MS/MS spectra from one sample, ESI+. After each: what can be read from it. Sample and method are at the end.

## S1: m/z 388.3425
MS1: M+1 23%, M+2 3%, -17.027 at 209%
(57.0707 109) C4H9+ (piece *CCCC)
(71.0864 266) C5H11+
(80.9486 92)
(89.0604 68)
(97.0067 138)
(101.0603 217) C5H9O2+
(111.0446 291) C6H7O2+
(129.0550 848) C6H9O3+
(133.0863 73)
(147.0654 999) C6H11O4+
(171.1016 249) C9H15O3+
(187.1175 50)
(189.1120 86) C9H17O4+ (loss of C13H29N)
(204.9141 51)
(231.1597 45) C12H23O4+ (loss of C10H23N)
(335.7385 44)
(337.3708 44)
(350.6710 46)
ID: [M+NH4]+ of C22H42O4: Di(2-ethylhexyl) adipate, CCCCC(CC)COC(=O)CCCCC(=O)OCC(CC)CCCC. Likely class: Fatty Acyls. Observed at 5.3 min. CE 27.5.
Chance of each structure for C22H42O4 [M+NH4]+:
- Di(2-ethylhexyl) adipate, CCCCC(CC)COC(=O)CCCCC(=O)OCC(CC)CCCC 90%
- something else 10%

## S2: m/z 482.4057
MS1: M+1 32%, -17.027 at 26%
(56.9893 52)
(66.0460 323)
(66.0480 169)
(80.9487 62)
(82.9457 61)
(89.0604 999)
(90.9773 124)
(97.0081 140)
(107.0706 95) C4H11O3+
(133.0863 897)
(149.1175 173) C7H17O3+
(158.9642 56)
(177.1125 243)
(218.9204 75)
(220.9347 88)
(283.1757 293) C12H27O7+ (loss of C13H29N)
(288.9221 145)
(306.8524 78)
ID: Ion C25H56NO7+, likely [M+NH4]+ of C25H52O7; structure open. Observed at 5.2 min. CE 27.5.
Chance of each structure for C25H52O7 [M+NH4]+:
- CCCCCCCCCCCCCOCCOCCOCCOCCOCCOCCO 15%
- CCCCCCCCCCCC(C)OCCOCCOCCOCCOCCOCCO (in silico) 5%
- something else 80%

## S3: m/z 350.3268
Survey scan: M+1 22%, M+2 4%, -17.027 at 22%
(51.9240 77)
(57.0708 156) C4H9+
(71.0864 83) C5H11+
(74.0971 71)
(89.0604 669)
(90.9774 106)
(97.0073 220)
(107.0708 82) C4H11O3+
(111.8708 66)
(128.9539 172)
(133.0863 194)
(149.1177 82) C7H17O3+
(151.0968 999) C6H15O4+ (loss of C13H29N)
(164.9210 672)
(222.8797 113)
(224.8762 115)
ID: Ion C19H44NO4+, likely [M+NH4]+ of C19H40O4; structure open. Likely class: Organooxygen compounds. Observed at 5.4 min. CE 27.5.
Chance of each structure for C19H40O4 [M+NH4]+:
- 2-[2-(2-tridecoxyethoxy)ethoxy]ethanol, CCCCCCCCCCCCCOCCOCCOCCO 49%
- 2-[2-(2-tridecan-2-yloxyethoxy)ethoxy]ethanol, CCCCCCCCCCCC(C)OCCOCCOCCO 5%
- something else 46%

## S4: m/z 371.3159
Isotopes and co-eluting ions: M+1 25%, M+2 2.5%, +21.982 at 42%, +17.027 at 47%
(55.0551 25) C4H7+
(57.0708 212) C4H9+
(71.0863 272) C5H11+
(83.0499 29)
(91.0580 61)
(97.0071 26)
(101.0603 351) C5H9O2+
(111.0446 296) C6H7O2+
(113.1328 14)
(129.0550 999) C6H9O3+
(133.1046 14)
(147.0655 894) C6H11O4+
(171.1019 280)
(189.1126 61)
(207.1231 16)
(231.1594 62)
(285.0105 27)
(345.0677 21)
ID: Level 3: C22H42O4 | [M+H]+ | Di(2-ethylhexyl) adipate or isomer | CCCCC(CC)COC(=O)CCCCC(=O)OCC(CC)CCCC. Observed at 5.6 min. CE 27.5.

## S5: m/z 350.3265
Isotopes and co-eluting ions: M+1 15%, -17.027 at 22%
(57.0707 147) C4H9+
(71.0863 85) C5H11+
(80.9486 127)
(85.1019 128) C6H13+
(89.0603 844)
(90.9775 95)
(97.0062 305)
(107.0708 112) C4H11O3+
(133.0862 126)
(151.0968 999) C6H15O4+ (loss of C13H29N)
(164.9209 449)
(166.9165 71)
(222.8795 159)
(224.8770 117)
ID: Ion C19H44NO4+, likely [M+NH4]+ of C19H40O4; structure open. Likely class: Organooxygen compounds. Observed at 5.8 min. CE 27.5.
Chance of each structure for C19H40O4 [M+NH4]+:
- 2-[2-(2-tridecoxyethoxy)ethoxy]ethanol, CCCCCCCCCCCCCOCCOCCOCCO 49%
- 2-[2-(2-tridecan-2-yloxyethoxy)ethoxy]ethanol, CCCCCCCCCCCC(C)OCCOCCOCCO 5%
- something else 46%

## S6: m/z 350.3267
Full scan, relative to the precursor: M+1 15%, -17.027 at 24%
(57.0708 118) C4H9+
(71.0863 142) C5H11+
(80.9486 126)
(85.1021 84) C6H13+
(85.8846 64)
(89.0603 700)
(90.9775 92)
(97.0084 126)
(133.0860 118)
(145.0120 61)
(145.0174 58)
(149.1177 88) C7H17O3+
(151.0967 999) C6H15O4+ (loss of C13H29N)
(151.9990 59)
(164.9207 295)
(211.2366 79)
(224.8764 151)
(341.1551 69)
ID: Ion C19H44NO4+, likely [M+NH4]+ of C19H40O4; structure open. Observed at 5.2 min. CE 27.5.
Chance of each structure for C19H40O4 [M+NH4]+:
- 2-[2-(2-tridecoxyethoxy)ethoxy]ethanol, CCCCCCCCCCCCCOCCOCCOCCO 49%
- 2-[2-(2-tridecan-2-yloxyethoxy)ethoxy]ethanol, CCCCCCCCCCCC(C)OCCOCCOCCO 5%
- something else 46%

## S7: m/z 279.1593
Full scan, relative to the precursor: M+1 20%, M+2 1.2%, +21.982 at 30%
(57.0708 160) C4H9+
(71.0863 20)
(80.9486 64)
(87.0448 20)
(101.0604 18)
(149.0237 999) C8H5O3+ (loss of C8H18O)
(167.0342 70) C8H7O4+ (loss of C8H16)
(191.0707 156) C11H11O3+ (loss of C5H12O)
(209.0813 210) C11H13O4+ (loss of C5H10)
(219.0572 11)
ID: Ion C16H23O4+, likely [M+H]+ of C16H22O4; structure open. Observed at 5.2 min. CE 27.5.
Chance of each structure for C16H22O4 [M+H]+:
- 2-O-pentan-2-yl 1-O-propyl benzene-1,2-dicarboxylate, CCCOC(=O)c1ccccc1C(=O)OC(C)CCC 6%
- Dibutyl phthalate, CCCCOC(=O)c1ccccc1C(=O)OCCCC 4%
- Diisobutyl phthalate, CC(C)COC(=O)c1ccccc1C(=O)OCC(C)C 3%
- something else 87%

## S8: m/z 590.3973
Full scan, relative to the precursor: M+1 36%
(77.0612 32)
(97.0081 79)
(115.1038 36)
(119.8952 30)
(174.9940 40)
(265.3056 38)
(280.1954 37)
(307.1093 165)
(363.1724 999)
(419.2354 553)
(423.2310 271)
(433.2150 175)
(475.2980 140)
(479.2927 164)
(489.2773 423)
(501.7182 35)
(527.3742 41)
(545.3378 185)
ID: No confident match or formula. Observed at 5.7 min. CE 27.5.

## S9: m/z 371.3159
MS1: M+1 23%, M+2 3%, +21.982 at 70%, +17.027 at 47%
(55.0551 30) C4H7+
(57.0708 217) C4H9+
(71.0863 333) C5H11+
(73.0476 24)
(83.0499 28)
(91.0580 63)
(101.0603 415) C5H9O2+
(111.0446 358) C6H7O2+
(113.1329 15)
(129.0550 999) C6H9O3+
(133.1046 16)
(147.0655 940) C6H11O4+
(161.1173 17)
(171.1019 255)
(189.1124 59)
(207.1231 17)
(231.1595 71)
(285.0107 29)
ID: [M+H]+ of C22H42O4. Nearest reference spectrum Di(2-ethylhexyl) adipate, CCCCC(CC)COC(=O)CCCCC(=O)OCC(CC)CCCC; the fit is partial, so an isomer is as likely. Observed at 5.9 min. CE 27.5.

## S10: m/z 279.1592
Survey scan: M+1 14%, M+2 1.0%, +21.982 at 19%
(57.0708 176) C4H9+
(71.0864 29)
(80.9486 46)
(87.0447 11)
(101.0602 20)
(149.0237 999) C8H5O3+ (loss of C8H18O)
(167.0342 64) C8H7O4+ (loss of C8H16)
(190.0503 12)
(191.0706 161) C11H11O3+ (loss of C5H12O)
(209.0812 212) C11H13O4+ (loss of C5H10)
ID: Ion C16H23O4+, likely [M+H]+ of C16H22O4; structure open. Observed at 5.8 min. CE 27.5.
Chance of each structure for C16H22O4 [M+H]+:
- 2-O-pentan-2-yl 1-O-propyl benzene-1,2-dicarboxylate, CCCOC(=O)c1ccccc1C(=O)OC(C)CCC 6%
- Dibutyl phthalate, CCCCOC(=O)c1ccccc1C(=O)OCCCC 4%
- Diisobutyl phthalate, CC(C)COC(=O)c1ccccc1C(=O)OCC(C)C 3%
- something else 87%

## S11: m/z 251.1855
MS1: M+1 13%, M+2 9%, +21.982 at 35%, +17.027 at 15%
(57.0344 81) C3H5O+ (loss of C9H22O4)
(59.0500 999) C3H7O+ (loss of C9H20O4)
(61.0656 40)
(66.0668 128)
(75.0448 41) C3H7O2+ (loss of C9H20O3)
(83.0862 48) C6H11+ (loss of C6H16O5)
(89.0603 47) C4H9O2+ (loss of C8H18O3)
(95.0499 35)
(97.0084 37)
(98.9848 346)
(101.0967 336) C6H13O+ (loss of C6H14O4)
(117.0915 204) C6H13O2+ (loss of C6H14O3)
(119.1070 32)
(149.0237 45)
(153.0701 80)
(159.0420 96)
(177.1280 32)
(233.0365 60)
ID: Ion C12H27O5+, likely [M+H]+ of C12H26O5; structure open. Observed at 5.5 min. CE 27.5.
Chance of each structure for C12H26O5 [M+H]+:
- Tetrapropylene glycol, CC(O)COC(C)COC(C)COC(C)CO 31%
- 1-[2-[2-(2-hydroxypropoxy)propoxy]propoxy]propan-2-ol, CC(O)COCC(C)OCC(C)OCC(C)O 6%
- 3-[3-[3-(3-hydroxypropoxy)propoxy]propoxy]propan-1-ol, OCCCOCCCOCCCOCCCO 5%
- CC(O)COC(C)COCC(C)OCC(C)O 3%
- something else 55%

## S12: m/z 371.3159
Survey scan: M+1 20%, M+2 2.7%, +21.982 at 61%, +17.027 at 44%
(55.0550 19) C4H7+
(57.0708 200) C4H9+
(71.0863 328) C5H11+
(73.0476 22)
(80.9486 19)
(83.0499 19)
(91.0580 62)
(97.0054 21)
(97.0088 31)
(101.0603 385) C5H9O2+
(111.0446 344) C6H7O2+
(129.0550 999) C6H9O3+
(147.0654 882) C6H11O4+
(171.1018 247)
(189.1125 50)
(231.1595 73)
(268.2647 23)
(285.0102 39)
ID: Level 3: C22H42O4 | [M+H]+ | Di(2-ethylhexyl) adipate or isomer | C(CCC(=O)OCC(CC)CCCC)CC(=O)OCC(CC)CCCC. Observed at 5.4 min. CE 27.5.

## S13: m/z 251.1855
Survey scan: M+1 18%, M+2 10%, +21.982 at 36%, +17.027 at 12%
(57.0343 50) C3H5O+ (loss of C9H22O4)
(57.0707 31)
(59.0500 999) C3H7O+ (loss of C9H20O4)
(66.0662 104)
(77.0605 33)
(83.0862 44) C6H11+ (loss of C6H16O5)
(89.0603 39)
(95.0497 44) C6H7O+ (loss of C6H20O4)
(97.0062 37)
(98.9848 397)
(101.0967 289) C6H13O+ (loss of C6H14O4)
(117.0915 210) C6H13O2+ (loss of C6H14O3)
(149.0236 35)
(153.0700 60)
(159.0420 98)
(177.1490 30)
(233.0372 51)
(233.1901 38)
ID: Ion C12H27O5+, likely [M+H]+ of C12H26O5; structure open. Observed at 5.9 min. CE 27.5.
Chance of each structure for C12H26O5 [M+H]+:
- Tetrapropylene glycol, CC(O)COC(C)COC(C)COC(C)CO 31%
- 1-[2-[2-(2-hydroxypropoxy)propoxy]propoxy]propan-2-ol, CC(O)COCC(C)OCC(C)OCC(C)O 6%
- 3-[3-[3-(3-hydroxypropoxy)propoxy]propoxy]propan-1-ol, OCCCOCCCOCCCOCCCO 5%
- CC(O)COC(C)COCC(C)OCC(C)O 3%
- something else 55%

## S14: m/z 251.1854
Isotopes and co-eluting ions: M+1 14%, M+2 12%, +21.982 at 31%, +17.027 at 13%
(57.0344 81) C3H5O+ (loss of C9H22O4)
(57.0707 30)
(59.0500 999) C3H7O+ (loss of C9H20O4)
(66.0309 100)
(75.0449 29)
(83.0863 64) C6H11+ (loss of C6H16O5)
(89.0603 48) C4H9O2+ (loss of C8H18O3)
(95.0497 42) C6H7O+ (loss of C6H20O4)
(97.0082 45)
(98.9848 346)
(99.0810 33)
(101.0966 296) C6H13O+ (loss of C6H14O4)
(117.0915 202) C6H13O2+ (loss of C6H14O3)
(137.0963 34)
(149.0238 49)
(153.0701 82)
(159.0419 104)
(233.0365 36)
ID: Ion C12H27O5+, likely [M+H]+ of C12H26O5; structure open. Observed at 5.7 min. CE 27.5.
Chance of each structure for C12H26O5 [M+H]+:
- Tetrapropylene glycol, CC(O)COC(C)COC(C)COC(C)CO 31%
- 1-[2-[2-(2-hydroxypropoxy)propoxy]propoxy]propan-2-ol, CC(O)COCC(C)OCC(C)OCC(C)O 6%
- 3-[3-[3-(3-hydroxypropoxy)propoxy]propoxy]propan-1-ol, OCCCOCCCOCCCOCCCO 5%
- CC(O)COC(C)COCC(C)OCC(C)O 3%
- something else 55%

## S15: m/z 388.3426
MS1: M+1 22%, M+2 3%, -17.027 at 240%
(57.0707 105) C4H9+
(71.0863 201) C5H11+
(74.0975 28)
(89.0605 45)
(97.0082 120)
(101.0602 219) C5H9O2+
(105.9656 26)
(111.0446 197) C6H7O2+
(129.0550 769) C6H9O3+
(133.0863 60)
(147.0654 999) C6H11O4+
(164.9207 41)
(171.1019 280) C9H15O3+
(189.1128 85) C9H17O4+ (loss of C13H29N)
(206.9144 27)
(231.1596 50) C12H23O4+ (loss of C10H23N)
(278.8506 28)
ID: The ion is C22H46NO4+. Observed at 5.6 min. CE 27.5.

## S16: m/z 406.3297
(57.0708 186) C4H9+
(59.0500 97) C3H7O+
(71.0863 94) C5H11+
(73.0292 121) C3H5O2+
(80.9486 144)
(82.9456 232)
(97.0060 135)
(103.0759 83) C5H11O2+
(164.9209 407)
(185.0816 158)
(222.8795 278)
(282.9493 102)
(283.2643 105) C18H35O2+ (loss of C5H10NNaO)
(360.3242 999) C22H43NNaO+ (loss of CH2O2)
(369.6982 92)
(406.3299 293) C23H45NNaO3+ (precursor)
ID: The ion is C23H45NNaO3+. Another ion of the same compound would help confirm this. Observed at 5.2 min. CE 27.5.

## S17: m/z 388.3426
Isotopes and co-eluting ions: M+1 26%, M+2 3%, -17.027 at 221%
(57.0707 153) C4H9+ (piece *CCCC)
(71.0863 312) C5H11+
(80.9485 63)
(82.9457 44)
(89.0603 117)
(97.0056 46)
(97.0087 65)
(101.0603 272) C5H9O2+
(111.0445 301) C6H7O2+
(129.0549 852) C6H9O3+
(133.0860 102)
(147.0655 999) C6H11O4+
(171.1018 179) C9H15O3+
(189.1125 94) C9H17O4+ (loss of C13H29N)
(204.8515 36)
(204.9131 34)
(207.1234 46)
(231.1592 70) C12H23O4+ (loss of C10H23N)
ID: [M+NH4]+ of C22H42O4: Di(2-ethylhexyl) adipate, CCCCC(CC)COC(=O)CCCCC(=O)OCC(CC)CCCC. Observed at 5.4 min. CE 27.5.
Chance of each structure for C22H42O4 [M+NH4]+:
- Di(2-ethylhexyl) adipate, CCCCC(CC)COC(=O)CCCCC(=O)OCC(CC)CCCC 91%
- something else 9%

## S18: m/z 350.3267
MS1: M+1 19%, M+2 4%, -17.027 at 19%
(57.0707 177) C4H9+
(80.9486 149)
(89.0604 812)
(97.0079 214)
(107.0708 208) C4H11O3+
(133.0862 119)
(139.1077 64)
(149.1177 144) C7H17O3+
(151.0969 999) C6H15O4+ (loss of C13H29N)
(164.9211 392)
(186.9336 73)
(191.0822 81)
(224.8773 107)
(259.9432 69)
(297.2933 66)
ID: Ion C19H44NO4+, likely [M+NH4]+ of C19H40O4; structure open. Observed at 5.6 min. CE 27.5.
Chance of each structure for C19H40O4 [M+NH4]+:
- 2-[2-(2-tridecoxyethoxy)ethoxy]ethanol, CCCCCCCCCCCCCOCCOCCOCCO 49%
- 2-[2-(2-tridecan-2-yloxyethoxy)ethoxy]ethanol, CCCCCCCCCCCC(C)OCCOCCOCCO 5%
- something else 46%

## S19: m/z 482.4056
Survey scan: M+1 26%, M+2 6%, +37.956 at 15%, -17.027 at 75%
(66.0742 69)
(66.0761 504)
(80.9486 125)
(82.9457 86)
(85.1016 59) C6H13+
(89.0603 999)
(90.9774 85)
(97.0066 196)
(133.0863 988)
(149.1173 69) C7H17O3+
(177.1125 275)
(220.9353 88)
(226.9519 57)
(239.1495 61) C10H23O6+
(278.8940 76)
(283.1758 324) C12H27O7+ (loss of C13H29N)
(288.9225 70)
(464.3094 60)
ID: Ion C25H56NO7+, likely [M+NH4]+ of C25H52O7; structure open. Observed at 5.6 min. CE 27.5.
Chance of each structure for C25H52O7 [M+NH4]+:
- CCCCCCCCCCCCCOCCOCCOCCOCCOCCOCCO 12%
- CCCCCCCCCCCC(C)OCCOCCOCCOCCOCCOCCO (in silico) 6%
- something else 82%

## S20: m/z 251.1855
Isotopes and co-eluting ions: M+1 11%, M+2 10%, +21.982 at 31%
(57.0344 71) C3H5O+ (loss of C9H22O4)
(59.0501 999) C3H7O+ (loss of C9H20O4)
(66.0302 118)
(75.0448 31)
(83.0863 56) C6H11+ (loss of C6H16O5)
(89.0604 47) C4H9O2+ (loss of C8H18O3)
(95.0497 37)
(97.0069 45)
(98.9848 360)
(101.0967 301) C6H13O+ (loss of C6H14O4)
(117.0915 186) C6H13O2+ (loss of C6H14O3)
(119.1070 37)
(149.0237 48)
(153.0700 69)
(159.0421 90)
(191.1046 30)
(191.1435 25)
(233.0365 51)
ID: Ion C12H27O5+, likely [M+H]+ of C12H26O5; structure open. Observed at 5.4 min. CE 27.5.
Chance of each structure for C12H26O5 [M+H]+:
- Tetrapropylene glycol, CC(O)COC(C)COC(C)COC(C)CO 31%
- 1-[2-[2-(2-hydroxypropoxy)propoxy]propoxy]propan-2-ol, CC(O)COCC(C)OCC(C)OCC(C)O 6%
- 3-[3-[3-(3-hydroxypropoxy)propoxy]propoxy]propan-1-ol, OCCCOCCCOCCCOCCCO 5%
- CC(O)COC(C)COCC(C)OCC(C)O 3%
- something else 55%

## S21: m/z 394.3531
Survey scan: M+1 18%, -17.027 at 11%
(57.0708 158) C4H9+
(71.0863 94) C5H11+
(80.9486 192)
(82.9457 87)
(89.0604 929)
(97.0069 274)
(107.0708 249) C4H11O3+
(133.0863 668)
(149.0238 98)
(149.1176 203) C7H17O3+
(150.0271 115)
(151.0971 121) C6H15O4+
(177.1126 73)
(191.2165 70)
(195.1232 999) C8H19O5+ (loss of C13H29N)
(240.2579 66)
(255.8552 68)
(377.2640 82)
ID: Ion C21H48NO5+, likely [M+NH4]+ of C21H44O5; structure open. Observed at 5.4 min. CE 27.5.
Chance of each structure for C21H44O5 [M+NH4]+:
- 2-[2-[2-(2-tridecoxyethoxy)ethoxy]ethoxy]ethanol, CCCCCCCCCCCCCOCCOCCOCCOCCO 13%
- 2-[2-[2-(2-tridecan-7-yloxyethoxy)ethoxy]ethoxy]ethanol, CCCCCCC(CCCCCC)OCCOCCOCCOCCO 6%
- CCCCCCCCCCCC(C)OCCOCCOCCOCCO (in silico) 4%
- something else 77%

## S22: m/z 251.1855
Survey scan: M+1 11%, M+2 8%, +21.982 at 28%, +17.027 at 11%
(57.0344 72) C3H5O+ (loss of C9H22O4)
(57.0707 57) C4H9+ (loss of C8H18O5)
(59.0500 999) C3H7O+ (loss of C9H20O4)
(66.0303 145)
(83.0862 52) C6H11+ (loss of C6H16O5)
(89.0603 51) C4H9O2+ (loss of C8H18O3)
(95.0497 47) C6H7O+ (loss of C6H20O4)
(97.0064 39)
(98.9847 371)
(99.0810 37)
(101.0967 322) C6H13O+ (loss of C6H14O4)
(117.0915 231) C6H13O2+ (loss of C6H14O3)
(123.0807 34)
(149.0237 40)
(153.0703 67)
(159.0419 81)
(233.0366 61)
(233.1905 35)
ID: Ion C12H27O5+, likely [M+H]+ of C12H26O5; structure open. Observed at 5.2 min. CE 27.5.
Chance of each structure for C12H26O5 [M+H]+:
- Tetrapropylene glycol, CC(O)COC(C)COC(C)COC(C)CO 31%
- 1-[2-[2-(2-hydroxypropoxy)propoxy]propoxy]propan-2-ol, CC(O)COCC(C)OCC(C)OCC(C)O 6%
- 3-[3-[3-(3-hydroxypropoxy)propoxy]propoxy]propan-1-ol, OCCCOCCCOCCCOCCCO 5%
- CC(O)COC(C)COCC(C)OCC(C)O 3%
- something else 55%

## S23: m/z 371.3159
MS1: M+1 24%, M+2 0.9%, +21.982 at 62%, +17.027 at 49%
(55.0551 29) C4H7+
(57.0708 220) C4H9+
(71.0864 305) C5H11+
(83.0497 26)
(91.0580 43)
(97.0078 35)
(101.0603 432) C5H9O2+
(111.0446 324) C6H7O2+
(129.0550 999) C6H9O3+
(133.1051 23)
(147.0655 897) C6H11O4+
(164.9210 24)
(171.1020 285)
(189.1125 61)
(207.1231 22)
(231.1593 73)
(285.0107 26)
(345.0673 27)
ID: Tentative: Di(2-ethylhexyl) adipate (C22H42O4, [M+H]+), CCCCC(CC)COC(=O)CCCCC(=O)OCC(CC)CCCC, or a close isomer. Observed at 5.2 min. CE 27.5.

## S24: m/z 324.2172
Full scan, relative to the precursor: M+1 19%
(57.0708 293) C4H9+
(59.0500 192) C3H7O+
(66.0461 573)
(66.0482 488)
(80.9486 311)
(87.0450 105) C4H7O2+
(88.0204 95)
(97.0083 316)
(101.0604 337) C5H9O2+
(103.0114 86)
(149.0237 999) C8H5O3+ (loss of C10H25NO)
(181.0956 98)
(191.0705 212)
(205.8314 118)
(209.0812 255) C11H13O4+ (loss of C7H17N)
(249.0749 89)
ID: The ion is C18H30NO4+. Likely class: Benzene and substituted derivatives. Observed at 5.1 min. CE 27.5.
Chance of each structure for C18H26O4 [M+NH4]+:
- 2-O-heptyl 1-O-propyl benzene-1,2-dicarboxylate, CCCCCCCOC(=O)c1ccccc1C(=O)OCCC 13%
- 2-O-heptan-2-yl 1-O-propyl benzene-1,2-dicarboxylate, CCCCCC(C)OC(=O)c1ccccc1C(=O)OCCC 4%
- 4-O-heptyl 1-O-propyl benzene-1,4-dicarboxylate, CCCCCCCOC(=O)c1ccc(C(=O)OCCC)cc1 3%
- something else 80%

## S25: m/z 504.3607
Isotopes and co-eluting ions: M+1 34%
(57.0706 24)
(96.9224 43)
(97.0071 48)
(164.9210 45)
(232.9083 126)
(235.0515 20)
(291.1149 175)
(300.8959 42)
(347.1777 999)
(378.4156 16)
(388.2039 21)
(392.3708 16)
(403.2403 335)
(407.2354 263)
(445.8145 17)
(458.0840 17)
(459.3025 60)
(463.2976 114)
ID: No confident match or formula. Observed at 5.5 min. CE 27.5.

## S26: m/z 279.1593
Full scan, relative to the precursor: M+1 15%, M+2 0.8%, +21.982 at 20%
(57.0708 153) C4H9+
(71.0863 37)
(80.9486 36)
(87.0448 15)
(101.0602 16)
(149.0236 999) C8H5O3+ (loss of C8H18O)
(167.0342 74) C8H7O4+ (loss of C8H16)
(191.0706 148) C11H11O3+ (loss of C5H12O)
(209.0812 190) C11H13O4+ (loss of C5H10)
ID: Ion C16H23O4+, likely [M+H]+ of C16H22O4; structure open. Likely class: Benzene and substituted derivatives. Observed at 5.6 min. CE 27.5.
Chance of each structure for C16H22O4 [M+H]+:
- 2-O-pentan-2-yl 1-O-propyl benzene-1,2-dicarboxylate, CCCOC(=O)c1ccccc1C(=O)OC(C)CCC 6%
- Dibutyl phthalate, CCCCOC(=O)c1ccccc1C(=O)OCCCC 4%
- Diisobutyl phthalate, CC(C)COC(=O)c1ccccc1C(=O)OCC(C)C 3%
- something else 87%

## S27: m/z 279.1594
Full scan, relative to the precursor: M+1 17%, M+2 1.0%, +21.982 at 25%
(57.0708 164) C4H9+
(71.0863 28)
(80.9486 47)
(87.0447 15)
(101.0603 19)
(149.0237 999) C8H5O3+ (loss of C8H18O)
(167.0342 61) C8H7O4+ (loss of C8H16)
(191.0706 157) C11H11O3+ (loss of C5H12O)
(209.0812 205) C11H13O4+ (loss of C5H10)
ID: Ion C16H23O4+, likely [M+H]+ of C16H22O4; structure open. Observed at 5.4 min. CE 27.5.
Chance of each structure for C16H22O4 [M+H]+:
- 2-O-pentan-2-yl 1-O-propyl benzene-1,2-dicarboxylate, CCCOC(=O)c1ccccc1C(=O)OC(C)CCC 6%
- Dibutyl phthalate, CCCCOC(=O)c1ccccc1C(=O)OCCCC 4%
- Diisobutyl phthalate, CC(C)COC(=O)c1ccccc1C(=O)OCC(C)C 3%
- something else 87%

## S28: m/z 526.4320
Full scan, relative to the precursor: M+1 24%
(51.0691 55)
(74.0790 52)
(80.9485 61)
(89.0604 999)
(90.9773 76)
(97.0070 189)
(128.9539 145)
(133.0863 902)
(149.1175 153) C7H17O3+
(165.8645 59)
(165.8999 52)
(177.1125 224)
(206.8940 58)
(216.9239 109)
(282.8590 58)
(289.2047 69)
(293.2094 54)
(327.2024 86) C14H31O8+ (loss of C13H29N)
ID: Ion C27H60NO8+, likely [M+NH4]+ of C27H56O8; structure open. Observed at 5.0 min. CE 27.5.
Chance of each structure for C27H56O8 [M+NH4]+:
- CCCCCCCCCCCCCOCCOCCOCCOCCOCCOCCOCCO 27%
- CC(C)CCCCCCCCCCOCCOCCOCCOCCOCCOCCOCCO 7%
- CCCCCCCCCCCC(C)OCCOCCOCCOCCOCCOCCOCCO (in silico) 4%
- something else 62%

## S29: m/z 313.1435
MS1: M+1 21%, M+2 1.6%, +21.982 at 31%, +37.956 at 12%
(57.0707 35)
(59.0500 31)
(80.9485 14)
(90.9773 17)
(91.0549 999) C7H7+
(97.0058 35)
(97.0093 20)
(149.0236 358) C8H5O3+ (loss of C11H16O)
(156.1335 10)
(159.0209 135)
(164.9212 10)
(167.0341 16)
(191.0707 51) C11H11O3+ (loss of C8H10O)
(209.0814 54) C11H13O4+ (loss of C8H8)
(215.0834 155)
(219.0785 38)
(275.1413 45)
ID: The ion is C19H21O4+. Likely class: Benzene and substituted derivatives. Possibly formed in the source. Observed at 5.5 min. CE 27.5.

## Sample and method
Sample origin: Homo sapiens
Acquired on: Thermo Q Exactive Orbitrap
This injection: method: hexane phase; reversed phase C18; positive mode; time: day 19; extract: hexane phase; strain: TERT-hWA; treatment: adipogenic differentiation cocktail; material: Adipocyte spheroids
Data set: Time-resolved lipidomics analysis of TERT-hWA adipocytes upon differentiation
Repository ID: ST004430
